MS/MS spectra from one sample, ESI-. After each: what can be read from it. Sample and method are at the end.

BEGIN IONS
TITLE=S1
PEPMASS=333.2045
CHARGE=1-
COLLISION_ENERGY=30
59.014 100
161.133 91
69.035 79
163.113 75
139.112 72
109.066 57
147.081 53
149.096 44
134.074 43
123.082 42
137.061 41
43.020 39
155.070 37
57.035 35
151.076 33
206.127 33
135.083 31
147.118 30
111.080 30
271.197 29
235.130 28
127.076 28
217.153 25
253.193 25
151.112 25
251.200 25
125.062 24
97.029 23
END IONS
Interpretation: Likely formula C20H30O4 ([M-H]-, ion C20H29O4-). Retention 0.6 min.

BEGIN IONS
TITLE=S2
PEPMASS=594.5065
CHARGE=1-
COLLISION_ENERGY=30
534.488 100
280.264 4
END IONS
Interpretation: The ion is C36H68NO5-. Retention 0.6 min.

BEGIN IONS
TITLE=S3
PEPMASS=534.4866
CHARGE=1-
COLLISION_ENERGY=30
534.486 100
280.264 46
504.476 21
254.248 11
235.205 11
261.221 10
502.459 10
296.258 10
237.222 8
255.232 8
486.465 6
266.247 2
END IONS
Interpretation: The ion is C34H64NO3-. Class: Sphingolipids. Retention 0.6 min.

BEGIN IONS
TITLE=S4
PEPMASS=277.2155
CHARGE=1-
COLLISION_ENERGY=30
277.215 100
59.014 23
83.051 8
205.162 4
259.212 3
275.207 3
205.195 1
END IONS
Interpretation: The ion is C18H29O2-. Another ion of the same compound would help confirm this. Retention 0.6 min.

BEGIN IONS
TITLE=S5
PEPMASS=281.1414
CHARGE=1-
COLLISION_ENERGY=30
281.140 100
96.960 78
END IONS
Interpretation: Likely formula C12H26O5S ([M-H]-, ion C12H25O5S-). Retention 0.5 min.
Structure candidates for C12H26O5S [M-H]-, most likely first: 12-hydroxydodecyl hydrogen sulfate, O=S(=O)(O)OCCCCCCCCCCCCO, p=0.12; 2-hydroxydodecyl hydrogen sulfate, CCCCCCCCCCC(O)COS(=O)(=O)O, p=0.06; something else, p=0.82

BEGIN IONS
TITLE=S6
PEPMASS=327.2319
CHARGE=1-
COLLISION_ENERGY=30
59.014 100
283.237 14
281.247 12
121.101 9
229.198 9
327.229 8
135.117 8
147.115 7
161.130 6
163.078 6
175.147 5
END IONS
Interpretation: Lipid FA 22:6 (C22H32O2, [M-H]-); chains and positions are not fixed. Retention 0.6 min.

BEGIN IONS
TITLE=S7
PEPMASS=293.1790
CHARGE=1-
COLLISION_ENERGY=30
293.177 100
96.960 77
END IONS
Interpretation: Likely formula C14H30O4S ([M-H]-, ion C14H29O4S-). Class: Organic sulfuric acids and derivatives. Retention 0.4 min.
Structure candidates for C14H30O4S [M-H]-, most likely first: Myristyl sulfate, CCCCCCCCCCCCCCOS(=O)(=O)O, p=0.30; sodium-tetradecyl-sulfate, CCCCC(CC)CCC(CC(C)C)OS(=O)(=O)O, p=0.14; something else, p=0.56

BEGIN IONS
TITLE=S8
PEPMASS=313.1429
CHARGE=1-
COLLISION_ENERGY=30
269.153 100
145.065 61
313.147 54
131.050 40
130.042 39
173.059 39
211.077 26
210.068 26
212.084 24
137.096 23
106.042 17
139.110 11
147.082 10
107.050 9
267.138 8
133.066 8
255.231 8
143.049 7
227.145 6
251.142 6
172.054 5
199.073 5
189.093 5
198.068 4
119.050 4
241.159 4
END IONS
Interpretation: The ion is C19H21O4-. Retention 0.6 min.

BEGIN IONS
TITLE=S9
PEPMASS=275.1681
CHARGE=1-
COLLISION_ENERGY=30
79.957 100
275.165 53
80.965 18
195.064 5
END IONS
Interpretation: Likely formula C14H28O3S ([M-H]-, ion C14H27O3S-). Class: Organic sulfonic acids and derivatives. Retention 0.5 min.
Structure candidates for C14H28O3S [M-H]-, most likely first: tetradec-1-ene-1-sulfonic acid, CCCCCCCCCCCCC=CS(=O)(=O)O, p=0.44; something else, p=0.56

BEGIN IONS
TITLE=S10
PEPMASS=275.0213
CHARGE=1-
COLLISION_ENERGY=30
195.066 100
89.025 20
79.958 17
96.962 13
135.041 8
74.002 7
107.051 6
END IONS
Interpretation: Likely formula C10H12O7S ([M-H]-, ion C10H11O7S-). Retention 0.5 min.
Structure candidates for C10H12O7S [M-H]-, most likely first: COC(=O)C(O)Cc1ccc(OS(=O)(=O)O)cc1 (in silico), p=0.16; something else, p=0.84

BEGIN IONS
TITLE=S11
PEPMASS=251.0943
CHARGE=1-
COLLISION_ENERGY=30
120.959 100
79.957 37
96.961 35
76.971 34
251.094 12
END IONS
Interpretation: Likely formula C10H20O5S ([M-H]-, ion C10H19O5S-). Retention 0.5 min.
Structure candidates for C10H20O5S [M-H]-, most likely first: 2-octoxy-2-oxoethanesulfonic acid, CCCCCCCCOC(=O)CS(=O)(=O)O, p=0.47; 2-(6-methylheptoxy)-2-oxoethanesulfonic acid, CC(C)CCCCCOC(=O)CS(=O)(=O)O, p=0.06; CCCCC(CC)COC(=O)CS(=O)(=O)O (in silico), p=0.05; something else, p=0.42

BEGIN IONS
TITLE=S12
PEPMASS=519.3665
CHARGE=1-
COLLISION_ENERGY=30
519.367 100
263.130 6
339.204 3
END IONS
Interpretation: The ion is C31H51O6-. Retention 0.5 min.

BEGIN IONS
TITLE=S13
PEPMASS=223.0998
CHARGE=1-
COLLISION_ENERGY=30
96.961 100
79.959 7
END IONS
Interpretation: Likely formula C9H20O4S ([M-H]-, ion C9H19O4S-). Retention 0.4 min.
Structure candidates for C9H20O4S [M-H]-, most likely first: Monononyl sulfate, CCCCCCCCCOS(=O)(=O)O, p=0.11; 7-methyloctyl hydrogen sulfate, CC(C)CCCCCCOS(=O)(=O)O, p=0.03; 3-methyloctyl hydrogen sulfate, CCCCCC(C)CCOS(=O)(=O)O, p=0.03; something else, p=0.83

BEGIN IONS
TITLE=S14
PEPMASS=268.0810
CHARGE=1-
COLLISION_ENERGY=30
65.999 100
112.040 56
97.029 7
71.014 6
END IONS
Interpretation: Ion formula probably C12H14NO6-. Another ion of the same compound would help confirm this. Retention 0.6 min.

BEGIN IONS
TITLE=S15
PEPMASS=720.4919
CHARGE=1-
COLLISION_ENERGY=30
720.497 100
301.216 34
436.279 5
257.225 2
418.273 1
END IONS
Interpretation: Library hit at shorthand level: PE O-36:6 | C41H72NO7P | [M-H]-. Retention 0.7 min.

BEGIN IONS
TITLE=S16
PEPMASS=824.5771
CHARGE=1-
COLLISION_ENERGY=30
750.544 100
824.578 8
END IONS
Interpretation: The ion is C46H83NO9P-. Retention 0.7 min.

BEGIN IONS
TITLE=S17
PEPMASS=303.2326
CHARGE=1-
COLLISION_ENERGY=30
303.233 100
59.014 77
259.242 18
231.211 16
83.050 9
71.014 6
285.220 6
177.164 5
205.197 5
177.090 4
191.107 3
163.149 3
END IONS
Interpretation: C20H32O2, [M-H]-: FA 20:4 or an isomer (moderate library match). Retention 0.6 min.

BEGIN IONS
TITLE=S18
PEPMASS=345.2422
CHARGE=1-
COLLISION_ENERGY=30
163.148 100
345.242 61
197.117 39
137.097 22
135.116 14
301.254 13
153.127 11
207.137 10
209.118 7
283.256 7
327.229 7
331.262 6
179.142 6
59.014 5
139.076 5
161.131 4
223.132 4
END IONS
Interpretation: The ion is C22H33O3-. Retention 0.6 min.

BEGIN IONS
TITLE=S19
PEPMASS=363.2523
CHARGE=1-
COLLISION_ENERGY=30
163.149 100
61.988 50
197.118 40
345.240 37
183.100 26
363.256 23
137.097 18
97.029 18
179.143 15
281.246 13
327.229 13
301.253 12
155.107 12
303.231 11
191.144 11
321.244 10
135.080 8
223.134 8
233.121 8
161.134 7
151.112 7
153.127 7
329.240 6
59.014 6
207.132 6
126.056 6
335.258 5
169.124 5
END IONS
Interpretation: The ion is C22H35O4-. Retention 0.6 min.

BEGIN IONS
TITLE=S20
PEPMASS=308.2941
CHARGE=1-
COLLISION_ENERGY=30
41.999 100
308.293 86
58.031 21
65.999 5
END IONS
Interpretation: The ion is C20H38NO-. May be an in-source fragment. Retention 0.6 min.

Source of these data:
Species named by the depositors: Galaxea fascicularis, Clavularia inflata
Mass spectrometer: ABI Sciex 6600 TripleTOF
Preparation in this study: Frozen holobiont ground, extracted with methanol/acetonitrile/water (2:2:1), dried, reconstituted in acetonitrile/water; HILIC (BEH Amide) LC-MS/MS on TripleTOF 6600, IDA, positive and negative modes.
Sample: method: HILIC, negative mode; material: whole coral holobiont; time: 72 h; treatment: heat stress (33 °C)
Dataset: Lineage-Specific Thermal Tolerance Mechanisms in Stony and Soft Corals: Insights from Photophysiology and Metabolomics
